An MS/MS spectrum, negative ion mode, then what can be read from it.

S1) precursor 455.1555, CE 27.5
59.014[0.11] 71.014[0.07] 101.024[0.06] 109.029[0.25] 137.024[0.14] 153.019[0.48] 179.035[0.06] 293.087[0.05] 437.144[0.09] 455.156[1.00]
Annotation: Likely formula C21H28O11 ([M-H]-, ion C21H27O11-).
Ranked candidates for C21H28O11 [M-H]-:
- 0.19 O=C1CCC(O)(CCOC2OC(COC(=O)c3ccc(O)c(O)c3)C(O)C(O)C2O)CC1 (in silico)
- 0.81 something else

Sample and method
Organism listed for the study: Forsythia viridissima
Instrument: Q Exactive
Title: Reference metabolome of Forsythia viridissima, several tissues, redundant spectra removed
